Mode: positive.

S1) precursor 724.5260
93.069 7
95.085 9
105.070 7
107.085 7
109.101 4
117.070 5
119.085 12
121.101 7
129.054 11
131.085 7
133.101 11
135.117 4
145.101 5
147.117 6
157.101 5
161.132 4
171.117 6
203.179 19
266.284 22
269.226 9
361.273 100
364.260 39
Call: Ion formula C41H75NO7P+; adduct and structure open. Class: Glycerophospholipids. (p = 1.00). RT = 3364 s.
Fragment ions: 364.260 = C18H39NO4P+ | 361.273 = C23H37O3+ | 269.226 = C20H29+ | 266.284 = C18H36N+ | 203.179 = C15H23+ | 171.117 = C13H15+ | 161.132 = C12H17+ | 157.101 = C12H13+ | 147.117 = C11H15+ | 145.101 = C11H13+ | 135.117 = C10H15+ | 133.101 = C10H13+ | 131.085 = C10H11+ | 129.054 = C6H9O3+ | 121.101 = C9H13+ | 119.085 = C9H11+ | 117.070 = C9H9+ | 109.101 = C8H13+ | 107.085 = C8H11+ | 105.070 = C8H9+ | 95.085 = C7H11+ | 93.069 = C7H9+

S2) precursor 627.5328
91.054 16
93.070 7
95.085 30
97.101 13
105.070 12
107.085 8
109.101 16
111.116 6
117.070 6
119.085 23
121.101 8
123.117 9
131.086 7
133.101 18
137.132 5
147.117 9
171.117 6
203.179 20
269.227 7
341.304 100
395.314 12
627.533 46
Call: C41H71O4+; most likely C41H72O5 as [M+H-H2O]+. No structure assigned. Class: Glycerolipids. (p = 0.95). RT = 3408 s.
Fragment ions: 627.533 = C41H71O4+ precursor | 395.314 = C24H43O4+ | 341.304 = C21H41O3+ | 269.227 = C20H29+ | 203.179 = C15H23+ | 171.117 = C13H15+ | 147.117 = C11H15+ | 137.132 = C10H17+ | 133.101 = C10H13+ | 131.086 = C10H11+ | 123.117 = C9H15+ | 121.101 = C9H13+ | 119.085 = C9H11+ | 117.070 = C9H9+ | 111.116 = C8H15+ | 109.101 = C8H13+ | 107.085 = C8H11+ | 105.070 = C8H9+ | 97.101 = C7H13+ | 95.085 = C7H11+ | 93.070 = C7H9+ | 91.054 = C7H7+

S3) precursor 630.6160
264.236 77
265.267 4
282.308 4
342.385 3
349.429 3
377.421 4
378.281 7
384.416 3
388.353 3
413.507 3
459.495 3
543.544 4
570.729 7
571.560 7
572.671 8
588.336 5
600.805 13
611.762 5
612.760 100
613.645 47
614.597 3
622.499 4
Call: Unassigned. RT = 3832 s

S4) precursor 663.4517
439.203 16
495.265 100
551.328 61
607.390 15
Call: Level 2: Tris(2,4-di-tert-butylphenyl)phosphate | C42H63O4P | [M+H]+ | CC(C)(C)c1ccc(OP(=O)(Oc2ccc(C(C)(C)C)cc2C(C)(C)C)Oc2ccc(C(C)(C)C)cc2C(C)(C)C)c(C(C)(C)C)c1. RT = 3835 s.
Fragment ions: 607.390 = C38H56O4P+ loss of C4H8 | 551.328 = C34H48O4P+ | 495.265 = C30H40O4P+ | 439.203 = C26H32O4P+

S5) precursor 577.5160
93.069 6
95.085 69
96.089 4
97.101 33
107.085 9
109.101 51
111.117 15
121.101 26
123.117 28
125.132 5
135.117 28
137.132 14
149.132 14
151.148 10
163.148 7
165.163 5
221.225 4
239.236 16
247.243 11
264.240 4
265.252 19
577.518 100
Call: Ion formula C37H69O4+; adduct and structure open. Class: Glycerolipids. (p = 1.00). RT = 4243 s.
Fragment ions: 577.518 = C37H69O4+ precursor | 265.252 = C18H33O+ | 247.243 = C18H31+ | 239.236 = C16H31O+ | 221.225 = C16H29+ | 165.163 = C12H21+ | 163.148 = C12H19+ | 151.148 = C11H19+ | 149.132 = C11H17+ | 137.132 = C10H17+ | 135.117 = C10H15+ | 125.132 = C9H17+ | 123.117 = C9H15+ | 121.101 = C9H13+ | 111.117 = C8H15+ | 109.101 = C8H13+ | 107.085 = C8H11+ | 97.101 = C7H13+ | 95.085 = C7H11+ | 93.069 = C7H9+

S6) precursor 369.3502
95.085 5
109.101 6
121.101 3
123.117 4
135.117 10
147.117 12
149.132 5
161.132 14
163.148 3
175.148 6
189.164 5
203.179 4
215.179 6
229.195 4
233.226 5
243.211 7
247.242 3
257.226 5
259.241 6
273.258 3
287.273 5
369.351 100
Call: Ion formula C27H45+; adduct and structure open. Class: Steroids and steroid derivatives. (p = 1.00). RT = 4431 s.
Fragment ions: 369.351 = C27H45+ precursor | 287.273 = C21H35+ loss of C6H10 | 273.258 = C20H33+ loss of C7H12 | 259.241 = C19H31+ | 257.226 = C19H29+ | 247.242 = C18H31+ | 243.211 = C18H27+ | 233.226 = C17H29+ | 229.195 = C17H25+ | 215.179 = C16H23+ | 203.179 = C15H23+ | 189.164 = C14H21+ | 175.148 = C13H19+ | 163.148 = C12H19+ | 161.132 = C12H17+ | 149.132 = C11H17+ | 147.117 = C11H15+ | 135.117 = C10H15+ | 123.117 = C9H15+ | 121.101 = C9H13+ | 109.101 = C8H13+ | 95.085 = C7H11+

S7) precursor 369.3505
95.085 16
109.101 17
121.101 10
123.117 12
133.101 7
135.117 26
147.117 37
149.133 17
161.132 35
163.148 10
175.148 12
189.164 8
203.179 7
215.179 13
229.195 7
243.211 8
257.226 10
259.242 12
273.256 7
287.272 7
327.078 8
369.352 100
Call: Ion formula C27H45+; adduct and structure open. Class: Steroids and steroid derivatives. (p = 1.00). RT = 4496 s.
Fragment ions: 369.352 = C27H45+ precursor | 287.272 = C21H35+ loss of C6H10 | 273.256 = C20H33+ loss of C7H12 | 259.242 = C19H31+ | 257.226 = C19H29+ | 243.211 = C18H27+ | 229.195 = C17H25+ | 215.179 = C16H23+ | 203.179 = C15H23+ | 189.164 = C14H21+ | 175.148 = C13H19+ | 163.148 = C12H19+ | 161.132 = C12H17+ | 149.133 = C11H17+ | 147.117 = C11H15+ | 135.117 = C10H15+ | 133.101 = C10H13+ | 123.117 = C9H15+ | 121.101 = C9H13+ | 109.101 = C8H13+ | 95.085 = C7H11+

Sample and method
Species: Papio anubis
Instrument: LTQ Orbitrap Velos (Thermo Scientific)
Sample metadata: material: fetal cardiac tissue
Project: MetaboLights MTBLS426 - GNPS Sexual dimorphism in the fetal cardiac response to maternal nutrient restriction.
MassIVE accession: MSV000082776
